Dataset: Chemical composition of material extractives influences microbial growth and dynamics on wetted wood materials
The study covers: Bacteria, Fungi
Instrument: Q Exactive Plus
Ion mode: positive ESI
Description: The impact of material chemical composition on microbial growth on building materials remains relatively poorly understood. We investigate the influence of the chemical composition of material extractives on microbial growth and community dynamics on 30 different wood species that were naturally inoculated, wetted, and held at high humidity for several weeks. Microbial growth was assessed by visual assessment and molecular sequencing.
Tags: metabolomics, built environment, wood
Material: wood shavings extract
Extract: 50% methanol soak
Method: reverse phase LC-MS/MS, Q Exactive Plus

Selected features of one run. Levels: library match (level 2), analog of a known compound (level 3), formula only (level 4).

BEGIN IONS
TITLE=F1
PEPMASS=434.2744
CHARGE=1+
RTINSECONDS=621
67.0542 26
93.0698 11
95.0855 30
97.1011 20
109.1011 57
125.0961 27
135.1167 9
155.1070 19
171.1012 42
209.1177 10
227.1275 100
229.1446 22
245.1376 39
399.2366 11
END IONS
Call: The ion is C21H40NO8+. Class: Fatty Acyls.
Peak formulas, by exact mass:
399.2366 = C21H35O7+ loss of H2O + NH3
245.1376 = C12H21O5+ loss of C9H19NO3
229.1446 = C15H19NO+•
227.1275 = C12H19O4+
209.1177 = C12H17O3+
171.1012 = C9H15O3+
155.1070 = C9H15O2+
135.1167 = C10H15+
125.0961 = C8H13O+
109.1011 = C8H13+
97.1011 = C7H13+
95.0855 = C7H11+
93.0698 = C7H9+
67.0542 = C5H7+

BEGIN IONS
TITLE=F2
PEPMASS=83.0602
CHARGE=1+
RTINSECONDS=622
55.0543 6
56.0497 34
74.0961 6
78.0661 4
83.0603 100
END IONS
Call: C4H7N2+; most likely C4H6N2 as [M+H]+. No structure assigned.
Peak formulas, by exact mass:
83.0603 = precursor
56.0497 = C3H6N+ loss of HCN
Ranked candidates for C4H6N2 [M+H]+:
Fomepizole, Cc1cn[nH]c1: 0.38
4-methylimidazole, Cc1cnc[nH]1: 0.07
none of these: 0.55

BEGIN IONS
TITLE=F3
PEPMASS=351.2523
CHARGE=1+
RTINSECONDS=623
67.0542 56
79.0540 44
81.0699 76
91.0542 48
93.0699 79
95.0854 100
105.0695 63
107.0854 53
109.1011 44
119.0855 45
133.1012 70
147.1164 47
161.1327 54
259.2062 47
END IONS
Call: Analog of MG 18:3; mass difference -2.0157, -H2. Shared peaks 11, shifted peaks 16. That gives C21H34O4 ([M+H]+). Reads as two fewer hydrogens (one more ring or double bond). The link is tentative.
Peak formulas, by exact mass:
259.2062 = C18H27O+ loss of C3H8O3
161.1327 = C12H17+ loss of C9H18O4
147.1164 = C11H15+
133.1012 = C10H13+
119.0855 = C9H11+
109.1011 = C8H13+
107.0854 = C8H11+
105.0695 = C8H9+
95.0854 = C7H11+
93.0699 = C7H9+
91.0542 = C7H7+
81.0699 = C6H9+
79.0540 = C6H7+
67.0542 = C5H7+

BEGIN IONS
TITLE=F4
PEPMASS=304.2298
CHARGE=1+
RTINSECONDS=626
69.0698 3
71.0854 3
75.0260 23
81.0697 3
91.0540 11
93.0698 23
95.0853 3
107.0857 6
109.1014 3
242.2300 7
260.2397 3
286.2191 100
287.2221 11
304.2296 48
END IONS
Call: The ion is best explained as C16H34NO2S+.
Peak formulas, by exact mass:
304.2296 = precursor
286.2191 = C16H32NOS+ loss of H2O
107.0857 = C8H11+ loss of C8H23NO2S
93.0698 = C7H9+
91.0540 = C7H7+
75.0260 = C3H7S+

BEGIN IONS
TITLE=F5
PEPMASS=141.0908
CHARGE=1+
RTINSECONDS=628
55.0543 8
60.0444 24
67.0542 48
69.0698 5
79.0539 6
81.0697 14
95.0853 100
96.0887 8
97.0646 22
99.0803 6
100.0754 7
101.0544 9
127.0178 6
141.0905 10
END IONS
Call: The ion is C8H13O2+.
Peak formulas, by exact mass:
141.0905 = precursor
99.0803 = C6H11O+ loss of C2H2O
97.0646 = C6H9O+ loss of C2H4O
95.0853 = C7H11+ loss of CH2O2
81.0697 = C6H9+ loss of C2H4O2
79.0539 = C6H7+ loss of C2H6O2
69.0698 = C5H9+ loss of C3H4O2
67.0542 = C5H7+ loss of C3H6O2
55.0543 = C4H7+ loss of C4H6O2

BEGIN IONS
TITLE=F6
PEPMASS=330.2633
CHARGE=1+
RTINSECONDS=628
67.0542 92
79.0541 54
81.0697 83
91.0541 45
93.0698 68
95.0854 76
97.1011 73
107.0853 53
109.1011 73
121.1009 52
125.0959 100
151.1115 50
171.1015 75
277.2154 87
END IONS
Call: C18H36NO4+; most likely C18H32O4 as [M+NH4]+. No structure assigned.
Peak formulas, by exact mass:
277.2154 = C18H29O2+ loss of 2 H2O + NH3
171.1015 = C9H15O3+ loss of C9H21NO
151.1115 = C10H15O+ loss of C8H21NO3
125.0959 = C8H13O+
121.1009 = C9H13+
109.1011 = C8H13+
107.0853 = C8H11+
97.1011 = C7H13+
95.0854 = C7H11+
93.0698 = C7H9+
91.0541 = C7H7+
81.0697 = C6H9+
79.0541 = C6H7+
67.0542 = C5H7+

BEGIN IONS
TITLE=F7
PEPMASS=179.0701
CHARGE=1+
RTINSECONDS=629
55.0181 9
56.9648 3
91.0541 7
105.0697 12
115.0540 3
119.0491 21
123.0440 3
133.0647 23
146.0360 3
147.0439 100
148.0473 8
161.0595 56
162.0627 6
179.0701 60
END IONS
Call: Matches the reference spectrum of Coniferyl aldehyde. Formula C10H10O3, ion [M+H]+, structure COc1cc(C=CC=O)ccc1O. Compound class: Benzenoids / Phenols.
Peak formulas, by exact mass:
179.0701 = precursor
161.0595 = C10H9O2+ loss of H2O
147.0439 = C9H7O2+ coumaroyl acylium
133.0647 = C9H9O+ loss of CH2O2
123.0440 = C7H7O2+ loss of C3H4O
119.0491 = C8H7O+ loss of C2H4O2
115.0540 = C9H7+ loss of CH2O2 + H2O
105.0697 = C8H9+ loss of C2H2O3
91.0541 = C7H7+ benzyl/tropylium
55.0181 = C3H3O+ loss of C7H8O2

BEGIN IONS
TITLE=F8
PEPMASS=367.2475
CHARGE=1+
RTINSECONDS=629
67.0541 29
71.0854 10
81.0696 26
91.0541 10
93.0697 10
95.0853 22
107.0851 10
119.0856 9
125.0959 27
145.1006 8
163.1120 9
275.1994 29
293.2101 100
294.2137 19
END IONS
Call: The ion is C21H35O5+.
Peak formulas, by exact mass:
293.2101 = C18H29O3+ loss of C3H6O2
275.1994 = C18H27O2+ loss of C3H8O3
163.1120 = C11H15O+
145.1006 = C11H13+
125.0959 = C8H13O+
119.0856 = C9H11+
107.0851 = C8H11+
95.0853 = C7H11+
93.0697 = C7H9+
91.0541 = C7H7+
81.0696 = C6H9+
71.0854 = C5H11+
67.0541 = C5H7+

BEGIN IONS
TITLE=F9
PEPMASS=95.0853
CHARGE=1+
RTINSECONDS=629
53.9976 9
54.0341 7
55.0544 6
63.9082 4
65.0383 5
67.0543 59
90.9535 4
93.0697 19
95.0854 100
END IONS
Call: The ion is C7H11+.
Peak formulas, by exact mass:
95.0854 = precursor
67.0543 = C5H7+ loss of C2H4
65.0383 = C5H5+ loss of C2H6
55.0544 = C4H7+ loss of C3H4

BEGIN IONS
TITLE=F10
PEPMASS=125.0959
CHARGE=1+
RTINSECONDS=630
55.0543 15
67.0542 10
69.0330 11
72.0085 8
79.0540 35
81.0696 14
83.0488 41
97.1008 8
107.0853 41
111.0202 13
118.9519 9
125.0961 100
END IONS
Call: The ion is C8H13O+.
Peak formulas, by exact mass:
125.0961 = precursor
107.0853 = C8H11+ loss of H2O
97.1008 = C7H13+ loss of CO
83.0488 = C5H7O+ loss of C3H6
81.0696 = C6H9+ loss of C2H4O
79.0540 = C6H7+ loss of C2H6O
69.0330 = C4H5O+ loss of C4H8
67.0542 = C5H7+ loss of C3H6O
55.0543 = C4H7+ loss of C4H6O

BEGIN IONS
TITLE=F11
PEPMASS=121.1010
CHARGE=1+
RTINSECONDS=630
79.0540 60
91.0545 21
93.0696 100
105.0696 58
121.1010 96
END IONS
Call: The ion is C9H13+. May be an in-source fragment.
Peak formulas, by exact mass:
121.1010 = precursor
105.0696 = C8H9+ loss of CH4
93.0696 = C7H9+ loss of C2H4
91.0545 = C7H7+ loss of C2H6
79.0540 = C6H7+ loss of C3H6

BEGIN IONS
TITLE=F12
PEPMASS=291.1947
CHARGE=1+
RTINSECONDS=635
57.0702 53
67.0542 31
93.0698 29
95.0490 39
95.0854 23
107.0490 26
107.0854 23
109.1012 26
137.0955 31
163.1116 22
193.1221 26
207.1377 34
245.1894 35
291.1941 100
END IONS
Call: The ion is C18H27O3+.
Peak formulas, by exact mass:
291.1941 = precursor
245.1894 = C17H25O+ loss of CH2O2
207.1377 = C13H19O2+ loss of C5H8O
193.1221 = C12H17O2+ loss of C6H10O
163.1116 = C11H15O+ loss of C7H12O2
137.0955 = C9H13O+ loss of C9H14O2
109.1012 = C8H13+ loss of C10H14O3
107.0854 = C8H11+ loss of C10H16O3
107.0490 = C7H7O+ loss of C11H20O2
95.0854 = C7H11+ loss of C11H16O3
95.0490 = C6H7O+ loss of C12H20O2
93.0698 = C7H9+ loss of C11H18O3
67.0542 = C5H7+
57.0702 = C4H9+

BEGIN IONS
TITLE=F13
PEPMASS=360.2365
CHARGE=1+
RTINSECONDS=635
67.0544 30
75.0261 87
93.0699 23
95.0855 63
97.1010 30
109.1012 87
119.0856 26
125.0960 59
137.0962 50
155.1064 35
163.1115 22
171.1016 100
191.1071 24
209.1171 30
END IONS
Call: C18H34NO6+; most likely C18H30O6 as [M+NH4]+. No structure assigned.
Peak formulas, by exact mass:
191.1071 = C12H15O2+ loss of C6H19NO4
171.1016 = C9H15O3+ loss of C9H19NO3
163.1115 = C11H15O+ loss of C7H19NO5
155.1064 = C9H15O2+
137.0962 = C9H13O+
125.0960 = C8H13O+
119.0856 = C9H11+
109.1012 = C8H13+
97.1010 = C7H13+
95.0855 = C7H11+
93.0699 = C7H9+
67.0544 = C5H7+

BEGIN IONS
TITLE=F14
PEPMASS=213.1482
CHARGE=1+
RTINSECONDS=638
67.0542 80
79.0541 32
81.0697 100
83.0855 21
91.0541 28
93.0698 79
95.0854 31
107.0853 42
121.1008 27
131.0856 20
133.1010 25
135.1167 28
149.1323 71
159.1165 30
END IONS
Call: The ion is C12H21O3+.
Peak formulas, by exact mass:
159.1165 = C12H15+ loss of 3 H2O
149.1323 = C11H17+ loss of CH2O2 + H2O
135.1167 = C10H15+ loss of C2H6O3
133.1010 = C10H13+ loss of C2H8O3
131.0856 = C10H11+ loss of C2H10O3
121.1008 = C9H13+ loss of C3H8O3
107.0853 = C8H11+ loss of C4H10O3
95.0854 = C7H11+ loss of C5H10O3
93.0698 = C7H9+ loss of C5H12O3
91.0541 = C7H7+ loss of C5H14O3
83.0855 = C6H11+ loss of C6H10O3
81.0697 = C6H9+ loss of C6H12O3
79.0541 = C6H7+ loss of C6H14O3
67.0542 = C5H7+ loss of C7H14O3

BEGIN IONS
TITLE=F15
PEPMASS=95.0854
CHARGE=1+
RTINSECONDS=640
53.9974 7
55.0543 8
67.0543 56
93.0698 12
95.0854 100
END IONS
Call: The ion is C7H11+.
Peak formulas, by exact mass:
95.0854 = precursor
67.0543 = C5H7+ loss of C2H4
55.0543 = C4H7+ loss of C3H4

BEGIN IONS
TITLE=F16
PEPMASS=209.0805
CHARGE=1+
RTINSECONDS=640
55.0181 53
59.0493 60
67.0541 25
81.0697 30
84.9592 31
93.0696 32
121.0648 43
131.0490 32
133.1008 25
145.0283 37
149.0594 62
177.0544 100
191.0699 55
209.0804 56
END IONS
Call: The ion is C11H13O4+. Class: Phenols.
Peak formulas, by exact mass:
209.0804 = precursor
191.0699 = C11H11O3+ loss of H2O
177.0544 = C10H9O3+ loss of CH4O
149.0594 = C9H9O2+ loss of C2H4O2
145.0283 = C9H5O2+ loss of C2H8O2
131.0490 = C9H7O+ loss of C2H6O3
121.0648 = C8H9O+ loss of C3H4O3
93.0696 = C7H9+ loss of C4H4O4
81.0697 = C6H9+ loss of C5H4O4
67.0541 = C5H7+ loss of C6H6O4
59.0493 = C3H7O+ loss of C8H6O3
55.0181 = C3H3O+ loss of C8H10O3

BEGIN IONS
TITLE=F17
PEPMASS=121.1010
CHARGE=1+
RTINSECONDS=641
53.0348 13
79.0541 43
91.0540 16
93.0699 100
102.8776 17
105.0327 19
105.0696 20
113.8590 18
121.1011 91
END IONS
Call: The ion is C9H13+.
Peak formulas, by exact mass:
121.1011 = precursor
105.0696 = C8H9+ loss of CH4
93.0699 = C7H9+ loss of C2H4
91.0540 = C7H7+ loss of C2H6
79.0541 = C6H7+ loss of C3H6

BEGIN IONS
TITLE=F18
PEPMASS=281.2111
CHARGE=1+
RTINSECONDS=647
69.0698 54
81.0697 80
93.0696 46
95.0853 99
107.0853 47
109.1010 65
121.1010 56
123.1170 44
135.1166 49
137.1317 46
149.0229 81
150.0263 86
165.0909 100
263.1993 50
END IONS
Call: The ion is C17H29O3+.
Peak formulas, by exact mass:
263.1993 = C17H27O2+ loss of H2O
165.0909 = C10H13O2+ loss of C7H16O
137.1317 = C10H17+ loss of C7H12O3
135.1166 = C10H15+ loss of C7H14O3
123.1170 = C9H15+ loss of C8H14O3
121.1010 = C9H13+ loss of C8H16O3
109.1010 = C8H13+ loss of C9H16O3
107.0853 = C8H11+ loss of C9H18O3
95.0853 = C7H11+ loss of C10H18O3
93.0696 = C7H9+ loss of C10H20O3
81.0697 = C6H9+
69.0698 = C5H9+

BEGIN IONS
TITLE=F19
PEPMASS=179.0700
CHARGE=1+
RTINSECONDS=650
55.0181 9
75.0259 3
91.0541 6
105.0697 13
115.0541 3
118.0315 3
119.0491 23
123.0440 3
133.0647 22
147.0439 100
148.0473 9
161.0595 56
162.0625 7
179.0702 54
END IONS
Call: [M+H]+, C10H10O3, O(C)c1cc(C=CC=O)ccc1O, Coniferyl aldehyde [level 2]. Compound class: Benzenoids > Phenols.
Peak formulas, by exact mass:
179.0702 = precursor
161.0595 = C10H9O2+ loss of H2O
147.0439 = C9H7O2+ coumaroyl acylium
133.0647 = C9H9O+ loss of CH2O2
123.0440 = C7H7O2+ loss of C3H4O
119.0491 = C8H7O+ loss of C2H4O2
105.0697 = C8H9+ loss of C2H2O3
91.0541 = C7H7+ benzyl/tropylium
55.0181 = C3H3O+ loss of C7H8O2

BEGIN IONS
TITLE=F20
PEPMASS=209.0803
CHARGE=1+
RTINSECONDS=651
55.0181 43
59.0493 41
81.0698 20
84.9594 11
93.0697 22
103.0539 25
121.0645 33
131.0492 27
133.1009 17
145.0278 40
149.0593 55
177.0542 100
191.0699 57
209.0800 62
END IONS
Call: Formula C11H12O4, ion [M+H]+. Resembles Sinapaldehyde (COc1cc(C=CC=O)cc(OC)c1O) but not peak for peak; possibly an isomer.
Peak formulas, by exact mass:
209.0800 = precursor
191.0699 = C11H11O3+ loss of H2O
177.0542 = C10H9O3+ loss of CH4O
149.0593 = C9H9O2+ loss of C2H4O2
145.0278 = C9H5O2+ loss of C2H8O2
131.0492 = C9H7O+ loss of C2H6O3
121.0645 = C8H9O+ loss of C3H4O3
103.0539 = C8H7+ loss of C3H6O4
93.0697 = C7H9+ loss of C4H4O4
55.0181 = C3H3O+ loss of C8H10O3

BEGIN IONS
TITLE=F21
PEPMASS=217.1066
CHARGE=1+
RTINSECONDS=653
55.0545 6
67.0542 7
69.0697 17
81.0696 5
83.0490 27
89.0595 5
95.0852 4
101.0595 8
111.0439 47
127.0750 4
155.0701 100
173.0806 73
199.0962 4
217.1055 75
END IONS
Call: The ion is C10H17O5+.
Peak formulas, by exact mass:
217.1055 = precursor
199.0962 = C10H15O4+ loss of H2O
173.0806 = C8H13O4+ loss of C2H4O
155.0701 = C8H11O3+ loss of C2H6O2
127.0750 = C7H11O2+ loss of C3H6O3
111.0439 = C6H7O2+ loss of C4H10O3
101.0595 = C5H9O2+ loss of C5H8O3
95.0852 = C7H11+ loss of C3H6O5
89.0595 = C4H9O2+ loss of C6H8O3
83.0490 = C5H7O+ loss of C5H10O4
81.0696 = C6H9+ loss of C4H8O5
69.0697 = C5H9+ loss of C5H8O5
67.0542 = C5H7+ loss of C5H10O5
55.0545 = C4H7+ loss of C6H10O5

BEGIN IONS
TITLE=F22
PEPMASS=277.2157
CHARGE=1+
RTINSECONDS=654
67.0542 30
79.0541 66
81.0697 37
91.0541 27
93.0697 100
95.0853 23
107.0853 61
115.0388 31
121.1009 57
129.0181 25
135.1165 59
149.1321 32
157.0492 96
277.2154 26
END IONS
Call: The ion is C18H29O2+.
Peak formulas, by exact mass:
277.2154 = precursor
149.1321 = C11H17+ loss of C7H12O2
135.1165 = C10H15+ loss of C8H14O2
121.1009 = C9H13+ loss of C9H16O2
107.0853 = C8H11+ loss of C10H18O2
95.0853 = C7H11+ loss of C11H18O2
93.0697 = C7H9+ loss of C11H20O2
91.0541 = C7H7+ loss of C11H22O2
81.0697 = C6H9+ loss of C12H20O2
79.0541 = C6H7+ loss of C12H22O2
67.0542 = C5H7+

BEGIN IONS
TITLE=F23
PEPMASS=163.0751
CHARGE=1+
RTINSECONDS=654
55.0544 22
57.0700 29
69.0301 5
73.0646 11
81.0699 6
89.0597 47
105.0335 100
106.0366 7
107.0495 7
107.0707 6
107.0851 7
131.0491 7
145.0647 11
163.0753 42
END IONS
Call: The ion is C10H11O2+.
Peak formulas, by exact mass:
163.0753 = precursor
145.0647 = C10H9O+ loss of H2O
131.0491 = C9H7O+ loss of CH4O
107.0851 = C8H11+ loss of C2O2
107.0495 = C7H7O+ loss of C3H4O
105.0335 = C7H5O+ loss of C3H6O
81.0699 = C6H9+ loss of C4H2O2
55.0544 = C4H7+ loss of C6H4O2

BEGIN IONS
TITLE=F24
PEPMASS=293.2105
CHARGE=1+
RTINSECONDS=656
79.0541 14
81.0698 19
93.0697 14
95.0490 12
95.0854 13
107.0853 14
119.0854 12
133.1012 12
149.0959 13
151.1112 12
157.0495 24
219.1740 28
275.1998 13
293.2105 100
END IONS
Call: The ion is C18H29O3+.
Peak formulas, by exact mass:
293.2105 = precursor
275.1998 = C18H27O2+ loss of H2O
219.1740 = C15H23O+ loss of C3H6O2
151.1112 = C10H15O+ loss of C8H14O2
149.0959 = C10H13O+ loss of C8H16O2
133.1012 = C10H13+ loss of C8H16O3
119.0854 = C9H11+ loss of C9H18O3
107.0853 = C8H11+ loss of C10H18O3
95.0854 = C7H11+ loss of C11H18O3
95.0490 = C6H7O+ loss of C12H22O2
93.0697 = C7H9+
81.0698 = C6H9+
79.0541 = C6H7+

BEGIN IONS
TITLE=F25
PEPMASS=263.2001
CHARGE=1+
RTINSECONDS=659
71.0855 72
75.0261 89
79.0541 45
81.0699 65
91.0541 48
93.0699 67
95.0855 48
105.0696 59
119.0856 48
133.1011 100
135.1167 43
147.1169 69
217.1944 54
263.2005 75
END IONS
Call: The ion is C17H27O2+.
Peak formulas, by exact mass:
263.2005 = precursor
217.1944 = C16H25+ loss of CH2O2
147.1169 = C11H15+ loss of C6H12O2
135.1167 = C10H15+ loss of C7H12O2
133.1011 = C10H13+ loss of C7H14O2
119.0856 = C9H11+ loss of C8H16O2
105.0696 = C8H9+ loss of C9H18O2
95.0855 = C7H11+ loss of C10H16O2
93.0699 = C7H9+ loss of C10H18O2
91.0541 = C7H7+ loss of C10H20O2
81.0699 = C6H9+ loss of C11H18O2
79.0541 = C6H7+ loss of C11H20O2
71.0855 = C5H11+ loss of C12H16O2

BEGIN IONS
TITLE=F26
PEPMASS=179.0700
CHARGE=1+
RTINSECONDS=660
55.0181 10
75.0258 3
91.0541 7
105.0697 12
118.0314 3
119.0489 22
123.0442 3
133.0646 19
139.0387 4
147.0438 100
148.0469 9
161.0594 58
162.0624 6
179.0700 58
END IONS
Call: Putatively Coniferyl aldehyde (C10H10O3, [M+H]+): COc1cc(C=CC=O)ccc1O. Belongs to Benzenoids / Phenols.
Peak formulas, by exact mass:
179.0700 = precursor
161.0594 = C10H9O2+ loss of H2O
147.0438 = C9H7O2+ coumaroyl acylium
133.0646 = C9H9O+ loss of CH2O2
123.0442 = C7H7O2+ loss of C3H4O
119.0489 = C8H7O+ loss of C2H4O2
105.0697 = C8H9+ loss of C2H2O3
91.0541 = C7H7+ benzyl/tropylium
55.0181 = C3H3O+ loss of C7H8O2

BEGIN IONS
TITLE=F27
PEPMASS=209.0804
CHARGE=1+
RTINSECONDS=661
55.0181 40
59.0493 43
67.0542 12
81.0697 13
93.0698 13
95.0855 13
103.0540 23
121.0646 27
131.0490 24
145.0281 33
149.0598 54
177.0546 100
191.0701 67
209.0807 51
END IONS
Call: Tentative: Sinapaldehyde (C11H12O4, [M+H]+), COc1cc(C=CC=O)cc(OC)c1O, or a close isomer.
Peak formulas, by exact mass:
209.0807 = precursor
191.0701 = C11H11O3+ loss of H2O
177.0546 = C10H9O3+ loss of CH4O
149.0598 = C9H9O2+ loss of C2H4O2
145.0281 = C9H5O2+ loss of C2H8O2
131.0490 = C9H7O+ loss of C2H6O3
121.0646 = C8H9O+ loss of C3H4O3
103.0540 = C8H7+ loss of C3H6O4
93.0698 = C7H9+ loss of C4H4O4
55.0181 = C3H3O+ loss of C8H10O3

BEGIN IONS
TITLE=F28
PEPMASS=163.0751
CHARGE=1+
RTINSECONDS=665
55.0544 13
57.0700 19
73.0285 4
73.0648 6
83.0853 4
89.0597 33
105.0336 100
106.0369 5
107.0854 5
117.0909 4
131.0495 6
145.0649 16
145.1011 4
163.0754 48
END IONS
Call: The ion is C10H11O2+.
Peak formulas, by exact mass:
163.0754 = precursor
145.0649 = C10H9O+ loss of H2O
131.0495 = C9H7O+ loss of CH4O
107.0854 = C8H11+ loss of C2O2
105.0336 = C7H5O+ loss of C3H6O
55.0544 = C4H7+ loss of C6H4O2

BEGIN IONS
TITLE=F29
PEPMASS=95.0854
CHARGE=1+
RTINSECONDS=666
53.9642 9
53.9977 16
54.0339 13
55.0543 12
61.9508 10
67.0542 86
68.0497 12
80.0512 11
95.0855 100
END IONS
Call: The ion is C7H11+. May be an in-source fragment.
Peak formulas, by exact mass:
95.0855 = precursor
67.0542 = C5H7+ loss of C2H4
55.0543 = C4H7+ loss of C3H4

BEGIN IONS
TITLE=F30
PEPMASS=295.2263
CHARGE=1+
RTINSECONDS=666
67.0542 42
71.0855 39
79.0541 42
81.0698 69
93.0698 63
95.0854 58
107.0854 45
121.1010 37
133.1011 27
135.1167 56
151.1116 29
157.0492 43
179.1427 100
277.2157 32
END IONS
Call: C18H31O3+; most likely C18H30O3 as [M+H]+. No structure assigned.
Peak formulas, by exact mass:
277.2157 = C18H29O2+ loss of H2O
179.1427 = C12H19O+ loss of C6H12O2
151.1116 = C10H15O+ loss of C8H16O2
135.1167 = C10H15+ loss of C8H16O3
133.1011 = C10H13+ loss of C8H18O3
121.1010 = C9H13+ loss of C9H18O3
107.0854 = C8H11+ loss of C10H20O3
95.0854 = C7H11+
93.0698 = C7H9+
81.0698 = C6H9+
79.0541 = C6H7+
71.0855 = C5H11+
67.0542 = C5H7+
